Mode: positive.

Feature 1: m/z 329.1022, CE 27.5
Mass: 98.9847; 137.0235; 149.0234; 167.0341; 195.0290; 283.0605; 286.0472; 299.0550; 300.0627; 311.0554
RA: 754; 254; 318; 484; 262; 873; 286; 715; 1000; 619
label: -; C7H5O3+; C8H5O3+; C8H7O4+; C9H7O5+; C16H11O5+; C15H10O6+•; C16H11O6+; C16H12O6+•; -
Annotation: Likely formula C18H16O6 ([M+H]+, ion C18H17O6+).

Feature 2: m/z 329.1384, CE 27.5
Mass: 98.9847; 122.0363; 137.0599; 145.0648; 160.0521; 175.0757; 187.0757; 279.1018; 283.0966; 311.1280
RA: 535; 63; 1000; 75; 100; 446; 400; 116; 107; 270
label: -; -; C8H9O2+; C10H9O+; C10H8O2+•; C11H11O2+; C12H11O2+; C18H15O3+; C17H15O4+; C19H19O4+
Annotation: The ion is C19H21O5+.

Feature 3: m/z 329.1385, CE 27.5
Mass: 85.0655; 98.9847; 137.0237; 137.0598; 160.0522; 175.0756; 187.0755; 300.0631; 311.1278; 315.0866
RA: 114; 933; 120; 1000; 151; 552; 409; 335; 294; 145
label: C5H9O+; -; C7H5O3+; C8H9O2+; C10H8O2+•; C11H11O2+; C12H11O2+; -; C19H19O4+; -
Annotation: The ion is C19H21O5+.

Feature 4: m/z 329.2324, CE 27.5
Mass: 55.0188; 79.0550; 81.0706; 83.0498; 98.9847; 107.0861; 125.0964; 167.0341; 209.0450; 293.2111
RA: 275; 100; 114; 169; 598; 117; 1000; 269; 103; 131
label: C3H3O+; C6H7+; C6H9+; C5H7O+; -; C8H11+; C8H13O+; -; -; C18H29O3+
Annotation: The ion is C18H33O5+.

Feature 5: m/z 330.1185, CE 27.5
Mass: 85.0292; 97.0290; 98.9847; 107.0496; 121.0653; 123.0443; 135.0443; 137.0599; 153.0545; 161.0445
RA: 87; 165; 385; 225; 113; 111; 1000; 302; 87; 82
label: C4H5O2+; C5H5O2+; -; C7H7O+; C8H9O+; C7H7O2+; C8H7O2+; C8H9O2+; C8H9O3+; C6H9O5+
Annotation: The ion is C14H20NO8+.

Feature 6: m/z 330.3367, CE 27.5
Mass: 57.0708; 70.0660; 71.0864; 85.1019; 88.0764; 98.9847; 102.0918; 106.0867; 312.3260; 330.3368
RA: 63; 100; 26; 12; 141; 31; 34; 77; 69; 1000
label: C4H9+; -; C5H11+; C6H13+; -; -; -; -; C20H42NO+; precursor
Annotation: The ion is C20H44NO2+.

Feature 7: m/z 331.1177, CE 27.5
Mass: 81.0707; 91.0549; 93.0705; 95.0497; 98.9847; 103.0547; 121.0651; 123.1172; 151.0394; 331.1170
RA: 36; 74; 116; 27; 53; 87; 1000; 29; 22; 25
label: -; C7H7+; C7H9+; -; -; C8H7+; C8H9O+; -; -; precursor
Annotation: Likely formula C18H18O6 ([M+H]+, ion C18H19O6+).

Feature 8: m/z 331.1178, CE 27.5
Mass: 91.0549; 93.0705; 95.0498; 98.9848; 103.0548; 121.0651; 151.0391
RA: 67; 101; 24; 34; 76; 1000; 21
label: C7H7+; C7H9+; -; -; C8H7+; C8H9O+; -
Annotation: Likely formula C18H18O6 ([M+H]+, ion C18H19O6+).

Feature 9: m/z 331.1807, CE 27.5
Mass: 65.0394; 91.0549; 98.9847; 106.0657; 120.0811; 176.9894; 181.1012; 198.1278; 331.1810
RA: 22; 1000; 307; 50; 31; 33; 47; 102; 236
label: -; C7H7+; -; C7H8N+; -; -; C14H13+; C14H16N+; precursor
Annotation: Likely formula C22H22N2O ([M+H]+, ion C22H23N2O+).

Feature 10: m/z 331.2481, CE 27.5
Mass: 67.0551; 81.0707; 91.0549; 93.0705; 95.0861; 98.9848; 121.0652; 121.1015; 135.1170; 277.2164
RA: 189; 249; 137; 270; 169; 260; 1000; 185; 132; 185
label: C5H7+; C6H9+; C7H7+; C7H9+; C7H11+; -; C8H9O+; C9H13+; C10H15+; C18H29O2+
Annotation: Likely formula C18H34O5 ([M+H]+, ion C18H35O5+).

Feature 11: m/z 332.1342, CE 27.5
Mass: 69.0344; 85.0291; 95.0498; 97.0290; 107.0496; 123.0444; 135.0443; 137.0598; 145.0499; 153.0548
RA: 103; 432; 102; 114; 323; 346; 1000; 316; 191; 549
label: C4H5O+; C4H5O2+; C6H7O+; C5H5O2+; C7H7O+; C7H7O2+; C8H7O2+; C8H9O2+; C6H9O4+; C8H9O3+
Annotation: The ion is C14H22NO8+.
Chance of each structure for C14H18O8 [M+NH4]+: O=C1C=CC(=O)C(CCOC2OC(CO)C(O)C(O)C2O)=C1 (in silico): 11% | Phyllanthurinolactone, O=C1C=C2C=CC(OC3OC(CO)C(O)C(O)C3O)CC2O1: 7% | OCC1OC2OCC(c3ccc(O)c(O)c3)OC2C(O)C1O: 5% | something else: 77%

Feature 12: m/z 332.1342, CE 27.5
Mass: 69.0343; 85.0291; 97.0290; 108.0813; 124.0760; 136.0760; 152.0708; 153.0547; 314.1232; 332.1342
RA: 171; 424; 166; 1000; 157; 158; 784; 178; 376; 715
label: C4H5O+; C4H5O2+; C5H5O2+; C7H10N+; C7H10NO+; C8H10NO+; C8H10NO2+; C8H9O3+; C14H20NO7+; precursor
Annotation: The ion is C14H22NO8+. Likely class: Pyridines and derivatives.

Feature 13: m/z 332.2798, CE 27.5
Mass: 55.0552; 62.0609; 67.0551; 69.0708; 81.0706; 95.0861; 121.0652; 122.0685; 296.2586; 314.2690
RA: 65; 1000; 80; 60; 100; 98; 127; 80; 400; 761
label: C4H7+; C2H8NO+; C5H7+; C5H9+; C6H9+; C7H11+; C8H9O+; -; C18H34NO2+; C18H36NO3+
Annotation: Likely formula C18H37NO4 ([M+H]+, ion C18H38NO4+). Likely class: Organonitrogen compounds.
Chance of each structure for C18H37NO4 [M+H]+: O=C(CCCCCCCCC(O)CCCCCCO)NCCO (in silico): 6% | CCCCCCC(O)C(O)CCCCCCCC(=O)NCCO (in silico): 5% | something else: 89%

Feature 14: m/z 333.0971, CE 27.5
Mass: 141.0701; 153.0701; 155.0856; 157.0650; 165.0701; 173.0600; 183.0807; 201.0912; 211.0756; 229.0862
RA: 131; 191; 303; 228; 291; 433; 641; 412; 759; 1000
label: C11H9+; C12H9+; C12H11+; C11H9O+; C13H9+; C11H9O2+; C13H11O+; C13H13O2+; C14H11O2+; C14H13O3+
Annotation: Likely formula C17H16O7 ([M+H]+, ion C17H17O7+).

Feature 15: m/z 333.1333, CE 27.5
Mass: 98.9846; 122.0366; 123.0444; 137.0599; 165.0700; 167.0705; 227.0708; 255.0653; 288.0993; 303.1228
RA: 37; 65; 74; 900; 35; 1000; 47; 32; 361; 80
label: -; -; C7H7O2+; C8H9O2+; -; C9H11O3+; C14H11O3+; -; C16H16O5+•; C17H19O5+
Annotation: The ion is C18H21O6+.

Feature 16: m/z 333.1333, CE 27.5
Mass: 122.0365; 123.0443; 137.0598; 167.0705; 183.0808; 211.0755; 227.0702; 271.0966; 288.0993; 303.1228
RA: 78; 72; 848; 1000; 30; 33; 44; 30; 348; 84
label: -; C7H7O2+; C8H9O2+; C9H11O3+; -; -; C14H11O3+; -; C16H16O5+•; C17H19O5+
Annotation: The ion is C18H21O6+.

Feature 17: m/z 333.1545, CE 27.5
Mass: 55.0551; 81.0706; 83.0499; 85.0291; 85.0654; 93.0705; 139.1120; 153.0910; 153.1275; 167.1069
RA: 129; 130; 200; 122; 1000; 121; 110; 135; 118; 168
label: C4H7+; C6H9+; C5H7O+; C4H5O2+; C5H9O+; C7H9+; C9H15O+; C9H13O2+; C10H17O+; C10H15O2+
Annotation: Best ion formula, uncertain: C15H25O8+.

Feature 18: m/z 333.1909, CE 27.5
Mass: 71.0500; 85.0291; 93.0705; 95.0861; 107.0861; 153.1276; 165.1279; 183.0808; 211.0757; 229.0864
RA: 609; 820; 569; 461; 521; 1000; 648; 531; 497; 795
label: C4H7O+; C4H5O2+; C7H9+; C7H11+; C8H11+; C10H17O+; C11H17O+; C13H11O+; -; -
Annotation: Likely formula C16H28O7 ([M+H]+, ion C16H29O7+).

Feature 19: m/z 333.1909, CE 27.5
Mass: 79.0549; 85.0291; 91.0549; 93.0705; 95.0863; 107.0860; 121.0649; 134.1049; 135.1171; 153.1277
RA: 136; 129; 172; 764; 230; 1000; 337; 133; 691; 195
label: C6H7+; C4H5O2+; C7H7+; C7H9+; C7H11+; C8H11+; C8H9O+; -; C10H15+; C10H17O+
Annotation: Likely formula C16H28O7 ([M+H]+, ion C16H29O7+). Likely class: Prenol lipids.

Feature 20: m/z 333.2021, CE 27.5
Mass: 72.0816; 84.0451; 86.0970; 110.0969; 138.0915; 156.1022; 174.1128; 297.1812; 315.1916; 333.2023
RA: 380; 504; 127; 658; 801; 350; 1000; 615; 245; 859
label: C4H10N+; C4H6NO+; C5H12N+; C7H12N+; C8H12NO+; C8H14NO2+; C8H16NO3+; C15H25N2O4+; C15H27N2O5+; precursor
Annotation: Likely formula C15H28N2O6 ([M+H]+, ion C15H29N2O6+). Likely class: Carboxylic acids and derivatives.

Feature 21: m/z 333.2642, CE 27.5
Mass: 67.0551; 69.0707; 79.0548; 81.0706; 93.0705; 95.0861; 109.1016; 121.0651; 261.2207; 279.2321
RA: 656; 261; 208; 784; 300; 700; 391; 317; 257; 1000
label: C5H7+; C5H9+; C6H7+; C6H9+; C7H9+; C7H11+; C8H13+; -; -; C18H31O2+
Annotation: Level 3: related to the [M+H]+ ion of 13,14-dihydro Prostaglandin F1-alpha, CCCCCC(O)CCC1C(O)CC(O)C1CCCCCCC(=O)O, with -C2H2 (-26.0157 Da). Ion C18H37O5+, neutral C18H36O5. Reads as C2H2 fewer. Treat the relationship as a lead only.

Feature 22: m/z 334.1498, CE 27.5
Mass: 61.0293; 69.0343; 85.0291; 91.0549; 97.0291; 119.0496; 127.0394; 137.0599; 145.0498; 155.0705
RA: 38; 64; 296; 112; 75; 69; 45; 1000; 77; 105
label: -; C4H5O+; C4H5O2+; C7H7+; C5H5O2+; C8H7O+; C6H7O3+; C8H9O2+; C6H9O4+; C8H11O3+
Annotation: Likely formula C14H20O8 ([M+NH4]+, ion C14H24NO8+). Likely class: Organooxygen compounds.
Chance of each structure for C14H20O8 [M+NH4]+: 2-Hydroxy-4-(2-hydroxyethyl)phenyl-beta-D-glucopyranoside, OCCc1ccc(OC2OC(CO)C(O)C(O)C2O)c(O)c1: 20% | Cimidahurinine, OCCc1ccc(O)c(OC2OC(CO)C(O)C(O)C2O)c1: 9% | something else: 71%

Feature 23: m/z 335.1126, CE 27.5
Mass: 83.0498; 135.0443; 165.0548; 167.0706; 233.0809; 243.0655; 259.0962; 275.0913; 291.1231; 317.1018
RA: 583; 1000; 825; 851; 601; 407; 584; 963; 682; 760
label: C5H7O+; C8H7O2+; C9H9O3+; C9H11O3+; C13H13O4+; C14H11O4+; C15H15O4+; C15H15O5+; C16H19O5+; C17H17O6+
Annotation: The ion is C17H19O7+.

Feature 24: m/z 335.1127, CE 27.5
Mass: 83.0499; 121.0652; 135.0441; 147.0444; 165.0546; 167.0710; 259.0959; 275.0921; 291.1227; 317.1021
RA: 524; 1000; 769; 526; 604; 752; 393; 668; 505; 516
label: C5H7O+; C8H9O+; C8H7O2+; C9H7O2+; C9H9O3+; C9H11O3+; -; C15H15O5+; C16H19O5+; C17H17O6+
Annotation: The ion is C17H19O7+.

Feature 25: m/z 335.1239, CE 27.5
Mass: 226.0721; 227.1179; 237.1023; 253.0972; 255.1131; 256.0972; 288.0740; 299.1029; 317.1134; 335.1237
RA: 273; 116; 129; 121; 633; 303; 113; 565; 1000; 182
label: C10H12NO5+; C14H15N2O+; C15H13N2O+; C15H13N2O2+; C15H15N2O2+; C15H14NO3+; C14H12N2O5+•; C16H15N2O4+; C16H17N2O5+; precursor
Annotation: Likely formula C16H18N2O6 ([M+H]+, ion C16H19N2O6+).

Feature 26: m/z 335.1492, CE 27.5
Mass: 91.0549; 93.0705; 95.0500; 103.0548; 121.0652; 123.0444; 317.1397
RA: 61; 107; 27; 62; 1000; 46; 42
label: C7H7+; C7H9+; -; C8H7+; C8H9O+; C7H7O2+; C18H21O5+
Annotation: Likely formula C18H22O6 ([M+H]+, ion C18H23O6+).

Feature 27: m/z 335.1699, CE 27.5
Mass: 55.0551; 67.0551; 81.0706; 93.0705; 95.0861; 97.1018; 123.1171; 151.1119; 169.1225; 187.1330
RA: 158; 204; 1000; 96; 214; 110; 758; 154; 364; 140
label: C4H7+; C5H7+; C6H9+; C7H9+; C7H11+; C7H13+; C9H15+; C10H15O+; C10H17O2+; C10H19O3+
Annotation: Likely formula C15H26O8 ([M+H]+, ion C15H27O8+).

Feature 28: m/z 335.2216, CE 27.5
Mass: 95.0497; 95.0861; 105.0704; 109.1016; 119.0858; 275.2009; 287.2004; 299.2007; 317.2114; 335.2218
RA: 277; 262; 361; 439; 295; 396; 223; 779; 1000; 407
label: C6H7O+; C7H11+; C8H9+; C8H13+; C9H11+; C18H27O2+; C19H27O2+; C20H27O2+; C20H29O3+; precursor
Annotation: The ion is C20H31O4+.

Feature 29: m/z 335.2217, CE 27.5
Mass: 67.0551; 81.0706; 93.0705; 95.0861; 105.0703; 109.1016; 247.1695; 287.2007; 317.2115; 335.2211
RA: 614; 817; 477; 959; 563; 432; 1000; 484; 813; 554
label: C5H7+; C6H9+; C7H9+; C7H11+; C8H9+; C8H13+; -; -; C20H29O3+; precursor
Annotation: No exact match. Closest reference: FA 18:2;O3 ([M+H-2H2O]+ 293.2111), shifted by +42.0106 (+C2H2O). Ion formula C20H31O4+. Treat the relationship as a lead only.

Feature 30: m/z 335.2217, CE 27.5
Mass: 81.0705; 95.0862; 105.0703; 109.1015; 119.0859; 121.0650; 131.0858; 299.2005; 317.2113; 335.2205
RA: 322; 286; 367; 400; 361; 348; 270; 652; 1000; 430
label: C6H9+; C7H11+; C8H9+; C8H13+; C9H11+; C8H9O+; C10H11+; C20H27O2+; C20H29O3+; precursor
Annotation: The ion is C20H31O4+.

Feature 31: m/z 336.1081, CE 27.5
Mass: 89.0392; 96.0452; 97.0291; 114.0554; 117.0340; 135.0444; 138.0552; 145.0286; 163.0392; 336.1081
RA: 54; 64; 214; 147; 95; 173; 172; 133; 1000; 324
label: C7H5+; -; -; -; C8H5O+; C8H7O2+; C7H8NO2+; C9H5O2+; C9H7O3+; precursor
Annotation: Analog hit: Chlorogenic Acid | O=C(C=Cc1ccc(O)c(O)c1)OC1CC(O)(C(=O)O)CC(O)C1O | [M+H-H2O]+ | delta -0.9840 | +HN -O. Ion formula C16H18NO7+. The link is tentative. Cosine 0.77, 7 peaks.

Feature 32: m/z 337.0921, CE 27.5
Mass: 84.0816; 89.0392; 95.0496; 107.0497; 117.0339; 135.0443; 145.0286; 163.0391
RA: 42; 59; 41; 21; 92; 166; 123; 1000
label: -; C7H5+; C6H7O+; -; C8H5O+; C8H7O2+; C9H5O2+; C9H7O3+
Annotation: Likely formula C16H16O8 ([M+H]+, ion C16H17O8+). Likely class: Cinnamic acids and derivatives.
Chance of each structure for C16H16O8 [M+H]+: Dactylifric acid, O=C(C=Cc1ccc(O)c(O)c1)OC1C=C(C(=O)O)CC(O)C1O: 14% | 3-Caffeoylquinic acid lactone, O=C(C=Cc1ccc(O)c(O)c1)OC1CC2(O)CC(OC2=O)C1O: 9% | 4-o-caffeoylshikimic acid, O=C(C=Cc1ccc(O)c(O)c1)OC1C(O)C=C(C(=O)O)CC1O: 7% | O=C(C=Cc1ccc(O)c(O)c1)OC12CC(O)C(O)C(C1)OC2=O: 5% | something else: 65%

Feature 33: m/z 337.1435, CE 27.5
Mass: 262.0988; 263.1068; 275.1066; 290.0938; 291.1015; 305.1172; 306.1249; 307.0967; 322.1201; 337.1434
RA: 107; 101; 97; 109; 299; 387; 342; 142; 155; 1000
label: C18H14O2+•; C18H15O2+; C19H15O2+; C19H14O3+•; C19H15O3+; C20H17O3+; C20H18O3+•; C19H15O4+; C20H18O4+•; precursor
Annotation: The ion is C21H21O4+.

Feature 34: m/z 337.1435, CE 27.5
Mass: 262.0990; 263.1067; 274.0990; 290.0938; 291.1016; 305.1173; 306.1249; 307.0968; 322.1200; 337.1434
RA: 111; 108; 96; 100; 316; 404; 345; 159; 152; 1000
label: C18H14O2+•; C18H15O2+; C19H14O2+•; C19H14O3+•; C19H15O3+; C20H17O3+; C20H18O3+•; C19H15O4+; C20H18O4+•; precursor
Annotation: The ion is C21H21O4+.

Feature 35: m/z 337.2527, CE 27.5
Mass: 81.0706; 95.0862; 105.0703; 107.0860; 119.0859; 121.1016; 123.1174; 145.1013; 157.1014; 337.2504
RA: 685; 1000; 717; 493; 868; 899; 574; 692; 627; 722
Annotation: Unknown.

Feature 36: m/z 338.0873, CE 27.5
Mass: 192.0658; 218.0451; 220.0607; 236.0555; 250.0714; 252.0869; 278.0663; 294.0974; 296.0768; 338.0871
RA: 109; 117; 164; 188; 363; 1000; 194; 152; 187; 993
label: C10H10NO3+; C11H8NO4+; C11H10NO4+; C11H10NO5+; C12H12NO5+; C12H14NO5+; C13H12NO6+; C14H16NO6+; C13H14NO7+; precursor
Annotation: The ion is C15H16NO8+.

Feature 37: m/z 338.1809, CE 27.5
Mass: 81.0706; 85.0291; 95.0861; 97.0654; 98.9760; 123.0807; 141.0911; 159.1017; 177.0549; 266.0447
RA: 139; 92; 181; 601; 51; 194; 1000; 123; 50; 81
label: C6H9+; C4H5O2+; C7H11+; C6H9O+; -; C8H11O+; C8H13O2+; C8H15O3+; C10H9O3+; -
Annotation: Likely formula C14H24O8 ([M+NH4]+, ion C14H28NO8+).

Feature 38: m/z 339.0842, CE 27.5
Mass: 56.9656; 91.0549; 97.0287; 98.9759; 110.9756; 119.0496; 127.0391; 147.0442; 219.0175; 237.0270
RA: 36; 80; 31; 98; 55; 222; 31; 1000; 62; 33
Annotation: No confident match or formula.

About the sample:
Organism listed for the study: Osmanthus fragrans
Instrument: Q Exactive
Dataset: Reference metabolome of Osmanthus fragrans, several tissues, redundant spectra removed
